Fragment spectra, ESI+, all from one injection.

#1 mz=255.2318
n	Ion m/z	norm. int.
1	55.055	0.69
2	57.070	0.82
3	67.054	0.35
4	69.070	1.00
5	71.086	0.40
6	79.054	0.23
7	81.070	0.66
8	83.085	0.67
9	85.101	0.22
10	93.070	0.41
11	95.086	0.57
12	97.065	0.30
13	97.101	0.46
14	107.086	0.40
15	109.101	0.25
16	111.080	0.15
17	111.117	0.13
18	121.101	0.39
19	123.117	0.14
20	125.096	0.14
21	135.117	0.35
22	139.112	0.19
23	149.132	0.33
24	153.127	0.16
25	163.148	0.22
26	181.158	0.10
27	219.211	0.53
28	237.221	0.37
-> Composition C16H31O2+; not identified further. Likely class: Fatty Acyls. Estimated probability 1.00. Observed at 186 s.
Annotated peaks: 237.221: C16H29O+; 219.211: C16H27+; 181.158: C12H21O+; 153.127: C10H17O+; 139.112: C9H15O+; 135.117: C10H15+; 125.096: C8H13O+; 123.117: C9H15+; 121.101: C9H13+; 111.117: C8H15+; 111.080: C7H11O+; 109.101: C8H13+; 107.086: C8H11+; 97.101: C7H13+; 97.065: C6H9O+; 95.086: C7H11+; 93.070: C7H9+; 85.101: C6H13+; 83.085: C6H11+; 81.070: C6H9+; 79.054: C6H7+; 71.086: C5H11+; 69.070: C5H9+; 67.054: C5H7+; 57.070: C4H9+; 55.055: C4H7+

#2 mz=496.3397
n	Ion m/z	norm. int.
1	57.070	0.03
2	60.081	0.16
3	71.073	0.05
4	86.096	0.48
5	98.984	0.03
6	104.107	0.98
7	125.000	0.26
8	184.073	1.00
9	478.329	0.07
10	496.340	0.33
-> lysophosphatidylcholine; LPC 16:0; C24H50NO7P; [M+H]+. Observed at 186 s.
Annotated peaks: 496.340: precursor; 478.329: C24H49NO6P+; 184.073: C5H15NO4P+; 125.000: C2H6O4P+; 104.107: C5H14NO+; 86.096: C5H12N+; 60.081: C3H10N+

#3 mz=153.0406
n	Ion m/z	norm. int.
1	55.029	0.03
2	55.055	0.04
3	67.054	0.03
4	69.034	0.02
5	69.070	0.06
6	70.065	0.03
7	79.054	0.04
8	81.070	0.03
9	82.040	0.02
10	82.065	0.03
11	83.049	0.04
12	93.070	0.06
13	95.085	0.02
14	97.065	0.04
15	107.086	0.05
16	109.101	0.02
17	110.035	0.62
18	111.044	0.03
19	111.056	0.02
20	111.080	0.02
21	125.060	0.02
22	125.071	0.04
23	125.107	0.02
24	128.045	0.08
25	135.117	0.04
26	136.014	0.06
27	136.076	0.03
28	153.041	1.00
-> Ion C5H5N4O2+, likely [M+H]+ of C5H4N4O2; structure open. Estimated probability 0.94. Observed at 188 s.
Possible structures for C5H4N4O2 [M+H]+ (probability): Oxypurinol, O=c1nc2[nH][nH]cc-2c(=O)[nH]1, p=0.11; other, p=0.89
Annotated peaks: 153.041: precursor; 110.035: C4H4N3O+; 55.029: C2H3N2+

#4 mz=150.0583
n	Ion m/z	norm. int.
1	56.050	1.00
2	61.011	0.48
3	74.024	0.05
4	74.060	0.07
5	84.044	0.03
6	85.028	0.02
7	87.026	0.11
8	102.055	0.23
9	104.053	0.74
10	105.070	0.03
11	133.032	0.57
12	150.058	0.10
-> Level 2: Methionine | C5H11NO2S | [M+H]+ | CSCCC(N)C(=O)O. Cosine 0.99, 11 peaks. Observed at 188 s.
Annotated peaks: 150.058: precursor; 133.032: C5H9O2S+; 104.053: C4H10NS+; 102.055: C4H8NO2+; 87.026: C4H7S+; 85.028: C4H5O2+; 84.044: C4H6NO+; 74.060: C3H8NO+; 74.024: C2H4NO2+; 61.011: C2H5S+; 56.050: C3H6N+

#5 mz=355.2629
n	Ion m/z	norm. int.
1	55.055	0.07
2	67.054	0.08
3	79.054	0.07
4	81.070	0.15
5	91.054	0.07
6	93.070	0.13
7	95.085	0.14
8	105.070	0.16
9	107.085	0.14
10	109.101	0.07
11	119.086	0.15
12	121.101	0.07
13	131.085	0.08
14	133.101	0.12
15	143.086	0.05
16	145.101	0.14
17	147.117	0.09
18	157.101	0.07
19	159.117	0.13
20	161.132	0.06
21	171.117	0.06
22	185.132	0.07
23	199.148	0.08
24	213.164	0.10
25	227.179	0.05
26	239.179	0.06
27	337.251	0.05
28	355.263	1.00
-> Composition C24H35O2+; not identified further. Likely class: Steroids and steroid derivatives. Estimated probability 1.00. Observed at 188 s.
Annotated peaks: 355.263: precursor; 239.179: C18H23+; 227.179: C17H23+; 213.164: C16H21+; 199.148: C15H19+; 185.132: C14H17+; 171.117: C13H15+; 161.132: C12H17+; 159.117: C12H15+; 157.101: C12H13+; 147.117: C11H15+; 145.101: C11H13+; 143.086: C11H11+; 133.101: C10H13+; 131.085: C10H11+; 121.101: C9H13+; 119.086: C9H11+; 109.101: C8H13+; 107.085: C8H11+; 105.070: C8H9+; 95.085: C7H11+; 93.070: C7H9+; 91.054: C7H7+; 81.070: C6H9+; 79.054: C6H7+; 67.054: C5H7+; 55.055: C4H7+

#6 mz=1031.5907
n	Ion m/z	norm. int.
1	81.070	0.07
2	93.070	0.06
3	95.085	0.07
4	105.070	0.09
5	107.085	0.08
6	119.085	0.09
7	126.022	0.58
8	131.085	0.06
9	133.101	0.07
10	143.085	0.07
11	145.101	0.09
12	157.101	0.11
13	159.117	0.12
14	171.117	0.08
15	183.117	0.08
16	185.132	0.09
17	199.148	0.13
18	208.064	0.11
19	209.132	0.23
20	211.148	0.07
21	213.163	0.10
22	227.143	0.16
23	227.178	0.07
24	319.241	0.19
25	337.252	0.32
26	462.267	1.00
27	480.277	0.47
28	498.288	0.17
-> Composition C52H91N2O14S2+; not identified further. Estimated probability 1.00. Observed at 188 s.
Possible structures for C26H45NO7S [2M+H]+ (probability): Taurocholic acid, CC(CCC(=O)NCCS(=O)(=O)O)C1CCC2C3C(O)CC4CC(O)CCC4(C)C3CC(O)C12C, p=0.30; other, p=0.70
Annotated peaks: 462.267: C26H40NO4S+; 227.143: C16H19O+; 213.163: C16H21+; 211.148: C16H19+; 208.064: C7H14NO4S+; 199.148: C15H19+; 185.132: C14H17+; 183.117: C14H15+; 171.117: C13H15+; 159.117: C12H15+; 157.101: C12H13+; 145.101: C11H13+; 143.085: C11H11+; 133.101: C10H13+; 131.085: C10H11+; 126.022: C2H8NO3S+; 119.085: C9H11+; 107.085: C8H11+; 105.070: C8H9+; 95.085: C7H11+; 93.070: C7H9+; 81.070: C6H9+

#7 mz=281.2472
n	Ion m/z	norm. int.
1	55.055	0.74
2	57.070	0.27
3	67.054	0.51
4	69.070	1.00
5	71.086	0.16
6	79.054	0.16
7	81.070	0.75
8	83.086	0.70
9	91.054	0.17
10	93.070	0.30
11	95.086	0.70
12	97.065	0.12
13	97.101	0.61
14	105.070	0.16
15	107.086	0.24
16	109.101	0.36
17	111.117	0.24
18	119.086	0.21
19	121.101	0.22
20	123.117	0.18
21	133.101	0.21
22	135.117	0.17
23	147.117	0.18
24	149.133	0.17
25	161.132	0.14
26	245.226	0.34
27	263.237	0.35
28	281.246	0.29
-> Composition C18H33O2+; not identified further. Estimated probability 1.00. Observed at 189 s.
Annotated peaks: 281.246: precursor; 263.237: C18H31O+; 245.226: C18H29+; 149.133: C11H17+; 147.117: C11H15+; 135.117: C10H15+; 133.101: C10H13+; 123.117: C9H15+; 121.101: C9H13+; 119.086: C9H11+; 111.117: C8H15+; 109.101: C8H13+; 107.086: C8H11+; 105.070: C8H9+; 97.101: C7H13+; 97.065: C6H9O+; 95.086: C7H11+; 93.070: C7H9+; 91.054: C7H7+; 83.086: C6H11+; 81.070: C6H9+; 79.054: C6H7+; 71.086: C5H11+; 69.070: C5H9+; 67.054: C5H7+; 57.070: C4H9+; 55.055: C4H7+

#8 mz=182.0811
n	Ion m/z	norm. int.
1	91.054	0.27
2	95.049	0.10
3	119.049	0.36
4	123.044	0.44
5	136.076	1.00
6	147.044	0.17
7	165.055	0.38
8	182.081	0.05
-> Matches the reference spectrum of Tyrosine. Formula C9H11NO3, ion [M+H]+, structure NC(Cc1ccc(O)cc1)C(=O)O. Observed at 189 s.
Annotated peaks: 182.081: precursor; 165.055: C9H9O3+; 147.044: C9H7O2+; 136.076: C8H10NO+; 123.044: C7H7O2+; 119.049: C8H7O+; 95.049: C6H7O+; 91.054: C7H7+

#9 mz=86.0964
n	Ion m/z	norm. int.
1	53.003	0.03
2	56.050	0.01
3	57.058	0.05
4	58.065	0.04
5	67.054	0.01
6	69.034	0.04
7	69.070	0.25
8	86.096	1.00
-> Composition C5H12N+; not identified further. Estimated probability 1.00. Observed at 192 s.
Annotated peaks: 86.096: precursor; 69.070: C5H9+; 58.065: C3H8N+

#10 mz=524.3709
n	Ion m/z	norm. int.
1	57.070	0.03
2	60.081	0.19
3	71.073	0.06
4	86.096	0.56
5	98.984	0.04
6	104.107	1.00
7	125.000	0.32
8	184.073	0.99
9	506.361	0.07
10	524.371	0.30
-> Fragments are those of a lysophosphatidylcholine. Mass fits LPC 18:0, C26H54NO7P, as [M+H]+. Observed at 192 s.
Annotated peaks: 524.371: precursor; 506.361: C26H53NO6P+; 184.073: C5H15NO4P+; 125.000: C2H6O4P+; 104.107: C5H14NO+; 86.096: C5H12N+; 60.081: C3H10N+

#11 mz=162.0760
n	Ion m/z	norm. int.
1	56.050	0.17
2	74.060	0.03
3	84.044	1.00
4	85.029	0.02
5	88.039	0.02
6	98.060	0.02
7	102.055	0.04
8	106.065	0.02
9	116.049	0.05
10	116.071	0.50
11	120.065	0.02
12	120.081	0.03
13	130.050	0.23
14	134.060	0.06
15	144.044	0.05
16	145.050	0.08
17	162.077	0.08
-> Putatively Glutamic acid gamma methyl ester (C6H11NO4, [M+H]+): COC(=O)CCC(N)C(=O)O. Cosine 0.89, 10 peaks. Observed at 194 s.
Annotated peaks: 162.077: precursor; 145.050: C6H9O4+; 130.050: C5H8NO3+; 116.071: C5H10NO2+; 102.055: C4H8NO2+ from *CCC(N)C(=O)O; 98.060: C5H8NO+; 85.029: C4H5O2+; 84.044: C4H6NO+; 56.050: C3H6N+

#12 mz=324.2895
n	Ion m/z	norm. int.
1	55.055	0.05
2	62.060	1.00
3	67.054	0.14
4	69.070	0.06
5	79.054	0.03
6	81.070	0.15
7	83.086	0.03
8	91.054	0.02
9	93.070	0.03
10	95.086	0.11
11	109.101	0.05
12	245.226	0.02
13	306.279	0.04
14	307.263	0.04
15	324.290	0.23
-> [M+H]+ of NAE 18:2, C20H37NO2. Estimated probability 0.99. Observed at 194 s.
Annotated peaks: 324.290: precursor; 307.263: C20H35O2+; 109.101: C8H13+; 95.086: C7H11+; 81.070: C6H9+; 69.070: C5H9+; 67.054: C5H7+; 62.060: C2H8NO+; 55.055: C4H7+

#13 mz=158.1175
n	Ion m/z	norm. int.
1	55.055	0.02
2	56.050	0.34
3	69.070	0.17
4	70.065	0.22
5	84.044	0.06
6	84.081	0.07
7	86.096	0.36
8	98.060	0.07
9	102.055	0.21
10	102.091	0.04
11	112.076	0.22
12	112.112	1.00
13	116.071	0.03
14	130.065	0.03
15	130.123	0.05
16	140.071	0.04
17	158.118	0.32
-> Ion C8H16NO2+, likely [M+H]+ of C8H15NO2; structure open. Estimated probability 0.88. Observed at 196 s.
Possible structures for C8H15NO2 [M+H]+ (probability): 2-(ethenylamino)-4-methylpentanoic acid, C=CNC(CC(C)C)C(=O)O, p=0.13; 2-methyl-4-(2-methylpropyl)-1,3-oxazolidin-5-one, CC(C)CC1NC(C)OC1=O, p=0.04; other, p=0.83
Annotated peaks: 158.118: precursor; 130.123: C7H16NO+; 112.112: C7H14N+; 112.076: C6H10NO+; 102.091: C5H12NO+; 102.055: C4H8NO2+; 98.060: C5H8NO+; 86.096: C5H12N+; 84.081: C5H10N+; 84.044: C4H6NO+; 70.065: C4H8N+; 69.070: C5H9+; 56.050: C3H6N+

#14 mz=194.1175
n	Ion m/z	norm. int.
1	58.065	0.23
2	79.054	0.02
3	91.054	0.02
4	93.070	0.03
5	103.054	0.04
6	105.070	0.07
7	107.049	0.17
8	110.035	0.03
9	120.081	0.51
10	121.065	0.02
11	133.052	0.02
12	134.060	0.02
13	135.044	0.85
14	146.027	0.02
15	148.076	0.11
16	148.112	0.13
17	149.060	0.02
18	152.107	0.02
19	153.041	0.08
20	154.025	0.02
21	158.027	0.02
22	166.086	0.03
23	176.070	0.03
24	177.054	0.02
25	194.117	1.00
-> Composition C11H16NO2+; not identified further. Estimated probability 1.00. Observed at 197 s.
Annotated peaks: 194.117: precursor; 148.112: C10H14N+; 148.076: C9H10NO+; 135.044: C8H7O2+; 120.081: C8H10N+; 107.049: C7H7O+; 105.070: C8H9+; 103.054: C8H7+; 58.065: C3H8N+

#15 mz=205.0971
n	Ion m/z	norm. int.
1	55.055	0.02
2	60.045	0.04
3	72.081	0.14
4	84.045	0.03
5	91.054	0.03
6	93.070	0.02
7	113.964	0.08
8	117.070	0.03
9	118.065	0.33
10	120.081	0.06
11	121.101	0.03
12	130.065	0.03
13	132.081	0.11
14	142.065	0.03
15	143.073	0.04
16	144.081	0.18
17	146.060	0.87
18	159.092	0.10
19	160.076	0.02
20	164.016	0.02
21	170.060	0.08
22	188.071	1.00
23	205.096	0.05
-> C11H12N2O2, seen as [M+H]+. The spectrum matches Tryptophan, [nH]1cc(CC(N)C(=O)O)c2ccccc12 (MSI level 2). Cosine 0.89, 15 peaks. Observed at 198 s.
Annotated peaks: 205.096: precursor; 188.071: C11H10NO2+; 170.060: C11H8NO+; 160.076: C10H10NO+; 159.092: C10H11N2+ tryptophan immonium; 146.060: C9H8NO+; 144.081: C10H10N+; 142.065: C10H8N+; 132.081: C9H10N+ from *Cc1c[nH]c2ccccc12; 130.065: C9H8N+ indolylmethyl (quinolinium); 118.065: C8H8N+ from *c1c[nH]c2ccccc12; 117.070: C9H9+; 91.054: C7H7+

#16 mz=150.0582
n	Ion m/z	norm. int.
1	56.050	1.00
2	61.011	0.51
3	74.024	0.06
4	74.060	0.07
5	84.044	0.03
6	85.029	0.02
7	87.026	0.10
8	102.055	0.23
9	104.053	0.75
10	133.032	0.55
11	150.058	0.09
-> Putatively Methionine (C5H11NO2S, [M+H]+): CSCCC(N)C(=O)O A positional isomer or stereoisomer could give the same spectrum. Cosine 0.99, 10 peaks. Observed at 199 s.
Annotated peaks: 150.058: precursor; 133.032: C5H9O2S+; 104.053: C4H10NS+; 102.055: C4H8NO2+; 87.026: C4H7S+; 85.029: C4H5O2+; 84.044: C4H6NO+; 74.060: C3H8NO+; 74.024: C2H4NO2+; 61.011: C2H5S+; 56.050: C3H6N+

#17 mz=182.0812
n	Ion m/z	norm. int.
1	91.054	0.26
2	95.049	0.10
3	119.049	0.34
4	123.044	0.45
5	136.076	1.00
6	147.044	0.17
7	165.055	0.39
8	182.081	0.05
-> Composition C9H12NO3+; not identified further. Estimated probability 1.00. Observed at 199 s.
Annotated peaks: 182.081: precursor; 165.055: C9H9O3+; 147.044: C9H7O2+; 136.076: C8H10NO+; 123.044: C7H7O2+; 119.049: C8H7O+; 95.049: C6H7O+; 91.054: C7H7+

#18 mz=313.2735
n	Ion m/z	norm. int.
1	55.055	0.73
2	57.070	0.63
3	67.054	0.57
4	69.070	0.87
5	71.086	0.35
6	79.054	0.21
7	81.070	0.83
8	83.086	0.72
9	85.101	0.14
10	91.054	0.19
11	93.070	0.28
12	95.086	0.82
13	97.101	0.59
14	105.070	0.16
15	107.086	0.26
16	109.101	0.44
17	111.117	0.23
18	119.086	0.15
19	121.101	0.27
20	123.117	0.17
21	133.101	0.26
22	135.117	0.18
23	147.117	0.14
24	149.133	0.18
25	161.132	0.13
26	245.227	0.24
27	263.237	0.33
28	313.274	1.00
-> Composition C19H37O3+; not identified further. Estimated probability 1.00. Observed at 200 s.
Annotated peaks: 313.274: precursor; 263.237: C18H31O+; 245.227: C18H29+; 161.132: C12H17+; 149.133: C11H17+; 147.117: C11H15+; 135.117: C10H15+; 133.101: C10H13+; 123.117: C9H15+; 121.101: C9H13+; 119.086: C9H11+; 111.117: C8H15+; 109.101: C8H13+; 107.086: C8H11+; 105.070: C8H9+; 97.101: C7H13+; 95.086: C7H11+; 93.070: C7H9+; 91.054: C7H7+; 85.101: C6H13+; 83.086: C6H11+; 81.070: C6H9+; 79.054: C6H7+; 71.086: C5H11+; 69.070: C5H9+; 67.054: C5H7+; 57.070: C4H9+; 55.055: C4H7+

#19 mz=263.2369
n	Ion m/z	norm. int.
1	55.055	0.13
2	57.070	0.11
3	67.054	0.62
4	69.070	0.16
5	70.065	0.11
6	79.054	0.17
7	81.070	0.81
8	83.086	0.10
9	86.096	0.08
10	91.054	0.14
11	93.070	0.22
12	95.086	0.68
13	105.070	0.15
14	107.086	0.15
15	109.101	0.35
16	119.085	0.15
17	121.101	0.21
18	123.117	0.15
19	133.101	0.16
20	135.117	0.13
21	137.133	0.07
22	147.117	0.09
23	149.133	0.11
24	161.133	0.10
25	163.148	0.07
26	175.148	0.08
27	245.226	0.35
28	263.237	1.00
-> Level 4: C18H31O+. Possibly an in-source product of scan 18. Observed at 201 s.
Annotated peaks: 263.237: precursor; 245.226: C18H29+; 175.148: C13H19+; 163.148: C12H19+; 161.133: C12H17+; 149.133: C11H17+; 147.117: C11H15+; 137.133: C10H17+; 135.117: C10H15+; 133.101: C10H13+; 123.117: C9H15+; 121.101: C9H13+; 119.085: C9H11+; 109.101: C8H13+; 107.086: C8H11+; 105.070: C8H9+; 95.086: C7H11+; 93.070: C7H9+; 91.054: C7H7+; 83.086: C6H11+; 81.070: C6H9+; 79.054: C6H7+; 69.070: C5H9+; 67.054: C5H7+; 57.070: C4H9+; 55.055: C4H7+

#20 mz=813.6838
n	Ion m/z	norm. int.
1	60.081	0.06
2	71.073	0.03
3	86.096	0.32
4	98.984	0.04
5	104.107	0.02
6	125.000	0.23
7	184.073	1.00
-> SM 42:2;O2, C47H93N2O6P, [M+H]+; sphingomyelin by its class-specific fragments. Only the total of carbons and double bonds is known. Observed at 201 s.
Annotated peaks: 184.073: C5H15NO4P+; 125.000: C2H6O4P+; 86.096: C5H12N+; 60.081: C3H10N+

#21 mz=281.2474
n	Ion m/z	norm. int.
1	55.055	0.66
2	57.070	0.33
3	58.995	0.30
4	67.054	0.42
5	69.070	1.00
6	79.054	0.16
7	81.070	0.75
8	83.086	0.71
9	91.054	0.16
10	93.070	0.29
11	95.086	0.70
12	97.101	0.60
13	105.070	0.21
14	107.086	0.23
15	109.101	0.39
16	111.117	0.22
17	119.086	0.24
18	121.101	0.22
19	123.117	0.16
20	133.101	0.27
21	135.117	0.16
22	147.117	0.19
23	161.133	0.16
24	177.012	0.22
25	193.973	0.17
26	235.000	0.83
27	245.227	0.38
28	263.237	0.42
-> Composition C18H33O2+; not identified further. Estimated probability 1.00. Observed at 202 s.
Annotated peaks: 263.237: C18H31O+; 245.227: C18H29+; 147.117: C11H15+; 135.117: C10H15+; 133.101: C10H13+; 123.117: C9H15+; 121.101: C9H13+; 119.086: C9H11+; 111.117: C8H15+; 109.101: C8H13+; 107.086: C8H11+; 105.070: C8H9+; 97.101: C7H13+; 95.086: C7H11+; 93.070: C7H9+; 91.054: C7H7+; 83.086: C6H11+; 81.070: C6H9+; 79.054: C6H7+; 69.070: C5H9+; 67.054: C5H7+; 57.070: C4H9+; 55.055: C4H7+

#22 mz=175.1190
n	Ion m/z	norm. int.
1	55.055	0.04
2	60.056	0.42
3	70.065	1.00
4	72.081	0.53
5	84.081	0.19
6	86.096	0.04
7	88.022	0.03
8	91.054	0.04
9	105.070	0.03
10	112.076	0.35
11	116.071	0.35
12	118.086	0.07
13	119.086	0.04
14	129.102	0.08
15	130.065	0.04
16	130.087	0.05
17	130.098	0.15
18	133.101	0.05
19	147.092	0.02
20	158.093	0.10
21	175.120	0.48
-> Ion C6H15N4O2+, likely [M+H]+ of C6H14N4O2; structure open. Likely class: Carboxylic acids and derivatives. Estimated probability 0.89. Observed at 202 s.
Possible structures for C6H14N4O2 [M+H]+ (probability): Arginine, NC(N)=NCCCC(N)C(=O)O, p=0.41; other, p=0.59
Annotated peaks: 175.120: precursor; 158.093: C6H12N3O2+; 130.098: C5H12N3O+; 118.086: C5H12NO2+; 116.071: C5H10NO2+; 86.096: C5H12N+; 84.081: C5H10N+; 72.081: C4H10N+; 70.065: C4H8N+; 55.055: C4H7+

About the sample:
Source: Mus musculus
Acquired on: Q Exactive
Time: 89 days post infection
Method: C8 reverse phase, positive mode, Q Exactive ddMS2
Material: small intestine contents
Treatment: Trypanosoma cruzi infection
Title: Mice GIMap Small-Intestine Positive
